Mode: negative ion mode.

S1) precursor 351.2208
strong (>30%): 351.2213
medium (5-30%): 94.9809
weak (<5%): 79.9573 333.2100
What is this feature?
Ion C17H35O5S-, likely [M-H]- of C17H36O5S; structure open. Confidence 0.98.
Ranked candidates for C17H36O5S [M-H]-: CCCCCCCCCCCCCCOCC(O)CS(=O)(=O)O (in silico) 0.08; CCCCCCCCCCCCCCC(O)C(O)CS(=O)(=O)O (in silico) 0.07; none of these 0.85
Fragment ions: 351.2213: C17H35O5S- precursor; 333.2100: C17H33O4S- (H2O lost); 94.9809: CH3O3S-

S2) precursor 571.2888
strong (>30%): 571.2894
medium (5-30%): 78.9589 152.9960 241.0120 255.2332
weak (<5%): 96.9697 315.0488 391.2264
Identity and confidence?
Lipid: LPI 16:0 (C25H49O12P, [M-H]-). Branching and the place of the chain on the backbone are not determined.
Fragment ions: 571.2894: C25H48O12P- precursor; 391.2264: C19H36O6P- (C6H12O6 lost); 315.0488: C9H16O10P-; 255.2332: C16H31O2-; 241.0120: C6H10O8P-; 152.9960: C3H6O5P-; 96.9697: H2O4P-; 78.9589: O3P-

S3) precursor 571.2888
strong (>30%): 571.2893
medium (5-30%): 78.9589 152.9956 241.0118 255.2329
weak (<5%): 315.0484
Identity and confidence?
LPI 16:0, C25H49O12P, [M-H]-; lysophosphatidylinositol by its class-specific fragments. The spectrum gives chain length, not branching or attachment site.
Fragment ions: 571.2893: C25H48O12P- precursor; 315.0484: C9H16O10P-; 255.2329: C16H31O2-; 241.0118: C6H10O8P-; 152.9956: C3H6O5P-; 78.9589: O3P-

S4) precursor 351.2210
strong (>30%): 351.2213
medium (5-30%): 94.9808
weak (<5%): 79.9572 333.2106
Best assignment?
Ion C17H35O5S-, likely [M-H]- of C17H36O5S; structure open. Confidence 0.98.
Ranked candidates for C17H36O5S [M-H]-: CCCCCCCCCCCCCCOCC(O)CS(=O)(=O)O (in silico) 0.08; CCCCCCCCCCCCCCC(O)C(O)CS(=O)(=O)O (in silico) 0.07; none of these 0.85
Fragment ions: 351.2213: C17H35O5S- precursor; 333.2106: C17H33O4S- (H2O lost); 94.9808: CH3O3S-

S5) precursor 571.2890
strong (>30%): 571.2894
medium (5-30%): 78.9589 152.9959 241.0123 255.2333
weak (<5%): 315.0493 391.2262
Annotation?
lysophosphatidylinositol; LPI 16:0; C25H49O12P; [M-H]-.
Fragment ions: 571.2894: C25H48O12P- precursor; 391.2262: C19H36O6P- (C6H12O6 lost); 315.0493: C9H16O10P-; 255.2333: C16H31O2-; 241.0123: C6H10O8P-; 152.9959: C3H6O5P-; 78.9589: O3P-

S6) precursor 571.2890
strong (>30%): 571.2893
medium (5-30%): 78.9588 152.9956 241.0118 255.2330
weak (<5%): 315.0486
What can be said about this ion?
[M-H]- of LPI 16:0, C25H49O12P (rule-based lipid annotation). Branching and the place of the chain on the backbone are not determined.
Fragment ions: 571.2893: C25H48O12P- precursor; 315.0486: C9H16O10P-; 255.2330: C16H31O2-; 241.0118: C6H10O8P-; 152.9956: C3H6O5P-; 78.9588: O3P-

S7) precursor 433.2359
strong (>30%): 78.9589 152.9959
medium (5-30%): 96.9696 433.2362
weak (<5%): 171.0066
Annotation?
Ion C21H38O7P-, likely [M-H]- of C21H39O7P; structure open. Likely class: Glycerophospholipids. Confidence 1.00.
Fragment ions: 433.2362: C21H38O7P- precursor; 152.9959: C3H6O5P-; 96.9696: H2O4P-; 78.9589: O3P-

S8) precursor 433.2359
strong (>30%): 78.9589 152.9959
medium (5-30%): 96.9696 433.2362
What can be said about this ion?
Ion C21H38O7P-, likely [M-H]- of C21H39O7P; structure open. Likely class: Glycerophospholipids. Confidence 1.00.
Fragment ions: 433.2362: C21H38O7P- precursor; 152.9959: C3H6O5P-; 96.9696: H2O4P-; 78.9589: O3P-

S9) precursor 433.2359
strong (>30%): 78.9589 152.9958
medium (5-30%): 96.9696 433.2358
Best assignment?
Ion C21H38O7P-, likely [M-H]- of C21H39O7P; structure open. Confidence 1.00.
Fragment ions: 433.2358: C21H38O7P- precursor; 152.9958: C3H6O5P-; 96.9696: H2O4P-; 78.9589: O3P-

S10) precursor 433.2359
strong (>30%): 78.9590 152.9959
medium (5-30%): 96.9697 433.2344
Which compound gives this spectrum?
Ion C21H38O7P-, likely [M-H]- of C21H39O7P; structure open. Likely class: Glycerophospholipids. Confidence 1.00.
Fragment ions: 433.2344: C21H38O7P- precursor; 152.9959: C3H6O5P-; 96.9697: H2O4P-; 78.9590: O3P-

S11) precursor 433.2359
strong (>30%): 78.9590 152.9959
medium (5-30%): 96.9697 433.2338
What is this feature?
Ion C21H38O7P-, likely [M-H]- of C21H39O7P; structure open. Likely class: Glycerophospholipids. Confidence 1.00.
Fragment ions: 433.2338: C21H38O7P- precursor; 152.9959: C3H6O5P-; 96.9697: H2O4P-; 78.9590: O3P-

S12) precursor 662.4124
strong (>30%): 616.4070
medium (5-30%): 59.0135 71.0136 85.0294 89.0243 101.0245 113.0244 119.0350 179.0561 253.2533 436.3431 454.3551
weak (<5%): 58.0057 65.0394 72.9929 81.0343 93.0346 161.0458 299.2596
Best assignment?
Composition C33H60NO12-; not identified further. Confidence 0.96.
Fragment ions: 616.4070: C32H58NO10- (CH2O2 lost); 454.3551: C26H48NO5-; 436.3431: C26H46NO4-; 253.2533: C17H33O-; 179.0561: C6H11O6-; 119.0350: C4H7O4-; 113.0244: C5H5O3-; 101.0245: C4H5O3-; 93.0346: C6H5O-; 89.0243: C3H5O3-; 85.0294: C4H5O2-; 72.9929: C2HO3-; 71.0136: C3H3O2-; 59.0135: C2H3O2-

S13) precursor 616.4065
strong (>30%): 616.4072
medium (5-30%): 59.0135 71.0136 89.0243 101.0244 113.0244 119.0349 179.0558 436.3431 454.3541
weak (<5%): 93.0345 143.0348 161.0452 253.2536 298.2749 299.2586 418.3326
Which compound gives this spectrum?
Composition C32H58NO10-; not identified further. Likely class: Fatty Acyls. Confidence 0.98.
Fragment ions: 616.4072: C32H58NO10- precursor; 454.3541: C26H48NO5- (C6H10O5 lost); 436.3431: C26H46NO4- (C6H12O6 lost); 418.3326: C26H44NO3- (C6H14O7 lost); 299.2586: C18H35O3-; 298.2749: C18H36NO2-; 253.2536: C17H33O-; 179.0558: C6H11O6-; 161.0452: C6H9O5-; 143.0348: C6H7O4-; 119.0349: C4H7O4-; 113.0244: C5H5O3-; 101.0244: C4H5O3-; 93.0345: C6H5O-; 89.0243: C3H5O3-; 71.0136: C3H3O2-; 59.0135: C2H3O2-

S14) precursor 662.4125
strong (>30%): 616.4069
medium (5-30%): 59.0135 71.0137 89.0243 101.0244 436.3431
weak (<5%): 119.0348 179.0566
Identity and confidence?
Composition C33H60NO12-; not identified further. Confidence 0.96.
Fragment ions: 616.4069: C32H58NO10- (CH2O2 lost); 436.3431: C26H46NO4-; 119.0348: C4H7O4-; 101.0244: C4H5O3-; 89.0243: C3H5O3-; 71.0137: C3H3O2-; 59.0135: C2H3O2-

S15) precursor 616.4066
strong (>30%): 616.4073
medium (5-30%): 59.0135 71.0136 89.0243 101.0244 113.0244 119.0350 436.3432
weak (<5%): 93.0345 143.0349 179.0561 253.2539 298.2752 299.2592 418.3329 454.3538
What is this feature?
Composition C32H58NO10-; not identified further. Likely class: Fatty Acyls. Confidence 0.98.
Fragment ions: 616.4073: C32H58NO10- precursor; 454.3538: C26H48NO5- (C6H10O5 lost); 436.3432: C26H46NO4- (C6H12O6 lost); 418.3329: C26H44NO3- (C6H14O7 lost); 299.2592: C18H35O3-; 298.2752: C18H36NO2-; 253.2539: C17H33O-; 179.0561: C6H11O6-; 143.0349: C6H7O4-; 119.0350: C4H7O4-; 113.0244: C5H5O3-; 101.0244: C4H5O3-; 93.0345: C6H5O-; 89.0243: C3H5O3-; 71.0136: C3H3O2-; 59.0135: C2H3O2-

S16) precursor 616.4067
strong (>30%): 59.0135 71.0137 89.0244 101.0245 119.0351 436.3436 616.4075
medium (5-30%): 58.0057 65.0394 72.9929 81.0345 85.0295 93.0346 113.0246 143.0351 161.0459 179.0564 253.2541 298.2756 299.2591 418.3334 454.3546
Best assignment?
Composition C32H58NO10-; not identified further. Likely class: Fatty Acyls. Confidence 0.98.
Fragment ions: 616.4075: C32H58NO10- precursor; 454.3546: C26H48NO5- (C6H10O5 lost); 436.3436: C26H46NO4- (C6H12O6 lost); 418.3334: C26H44NO3- (C6H14O7 lost); 299.2591: C18H35O3-; 298.2756: C18H36NO2-; 253.2541: C17H33O-; 179.0564: C6H11O6-; 161.0459: C6H9O5-; 143.0351: C6H7O4-; 119.0351: C4H7O4-; 113.0246: C5H5O3-; 101.0245: C4H5O3-; 93.0346: C6H5O-; 89.0244: C3H5O3-; 85.0295: C4H5O2-; 81.0345: C5H5O-; 72.9929: C2HO3-; 71.0137: C3H3O2-; 65.0394: C5H5-; 59.0135: C2H3O2-

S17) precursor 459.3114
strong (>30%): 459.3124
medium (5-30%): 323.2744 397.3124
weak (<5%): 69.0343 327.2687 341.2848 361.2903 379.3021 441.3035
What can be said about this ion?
Composition C28H43O5-; not identified further. Confidence 0.97.
Fragment ions: 459.3124: C28H43O5- precursor; 397.3124: C27H41O2- (CH2O3 lost); 361.2903: C27H37- (CH6O5 lost); 341.2848: C24H37O- (C4H6O4 lost); 327.2687: C23H35O- (C5H8O4 lost); 323.2744: C24H35- (C4H8O5 lost); 69.0343: C4H5O-

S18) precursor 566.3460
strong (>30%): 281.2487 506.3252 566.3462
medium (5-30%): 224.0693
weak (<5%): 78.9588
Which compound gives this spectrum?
Ion C27H53NO9P-, likely [M+HCOO]- of C26H52NO7P; structure open. Confidence 0.99.
Fragment ions: 566.3462: C27H53NO9P- precursor; 506.3252: C25H49NO7P- (C2H4O2 lost); 281.2487: C18H33O2-; 224.0693: C7H15NO5P-

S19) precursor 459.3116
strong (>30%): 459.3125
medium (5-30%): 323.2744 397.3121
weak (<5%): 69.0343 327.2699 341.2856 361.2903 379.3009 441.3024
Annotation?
Composition C28H43O5-; not identified further. Likely class: Steroids and steroid derivatives. Confidence 0.97.
Fragment ions: 459.3125: C28H43O5- precursor; 441.3024: C28H41O4- (H2O lost); 397.3121: C27H41O2- (CH2O3 lost); 379.3009: C27H39O- (CH4O4 lost); 361.2903: C27H37- (CH6O5 lost); 341.2856: C24H37O- (C4H6O4 lost); 327.2699: C23H35O- (C5H8O4 lost); 323.2744: C24H35- (C4H8O5 lost); 69.0343: C4H5O-

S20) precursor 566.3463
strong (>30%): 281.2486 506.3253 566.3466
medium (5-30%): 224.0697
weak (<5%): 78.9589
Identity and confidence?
Ion C27H53NO9P-, likely [M+HCOO]- of C26H52NO7P; structure open. Likely class: Glycerophospholipids. Confidence 0.99.
Fragment ions: 566.3466: C27H53NO9P- precursor; 506.3253: C25H49NO7P- (C2H4O2 lost); 281.2486: C18H33O2-; 224.0697: C7H15NO5P-

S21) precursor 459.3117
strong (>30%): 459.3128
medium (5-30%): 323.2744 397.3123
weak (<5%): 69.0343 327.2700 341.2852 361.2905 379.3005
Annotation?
Composition C28H43O5-; not identified further. Likely class: Steroids and steroid derivatives. Confidence 0.97.
Fragment ions: 459.3128: C28H43O5- precursor; 397.3123: C27H41O2- (CH2O3 lost); 379.3005: C27H39O- (CH4O4 lost); 361.2905: C27H37- (CH6O5 lost); 341.2852: C24H37O- (C4H6O4 lost); 327.2700: C23H35O- (C5H8O4 lost); 323.2744: C24H35- (C4H8O5 lost); 69.0343: C4H5O-

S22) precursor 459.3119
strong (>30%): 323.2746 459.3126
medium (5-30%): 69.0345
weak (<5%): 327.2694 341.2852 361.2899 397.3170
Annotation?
Composition C28H43O5-; not identified further. Confidence 0.97.
Fragment ions: 459.3126: C28H43O5- precursor; 361.2899: C27H37- (CH6O5 lost); 327.2694: C23H35O- (C5H8O4 lost); 323.2746: C24H35- (C4H8O5 lost); 69.0345: C4H5O-

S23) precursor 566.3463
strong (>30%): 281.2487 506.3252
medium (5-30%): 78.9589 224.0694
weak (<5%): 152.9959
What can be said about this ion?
Fragments are those of a lysophosphatidylcholine. Mass fits LPC 18:1, C26H52NO7P, as [M+HCOO]-.
Fragment ions: 506.3252: C25H49NO7P- (C2H4O2 lost); 281.2487: C18H33O2-; 224.0694: C7H15NO5P-; 78.9589: O3P-

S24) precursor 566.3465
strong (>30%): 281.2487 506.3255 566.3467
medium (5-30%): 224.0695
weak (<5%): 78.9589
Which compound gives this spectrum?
Ion C27H53NO9P-, likely [M+HCOO]- of C26H52NO7P; structure open. Likely class: Glycerophospholipids. Confidence 0.99.
Fragment ions: 566.3467: C27H53NO9P- precursor; 506.3255: C25H49NO7P- (C2H4O2 lost); 281.2487: C18H33O2-; 224.0695: C7H15NO5P-

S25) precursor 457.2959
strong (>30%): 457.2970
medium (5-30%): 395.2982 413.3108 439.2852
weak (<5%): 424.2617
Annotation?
Ion C28H41O5-, likely [M-H]- of C28H42O5; structure open. Confidence 0.93.
Fragment ions: 457.2970: C28H41O5- precursor; 439.2852: C28H39O4- (H2O lost); 424.2617: C27H36O4-•
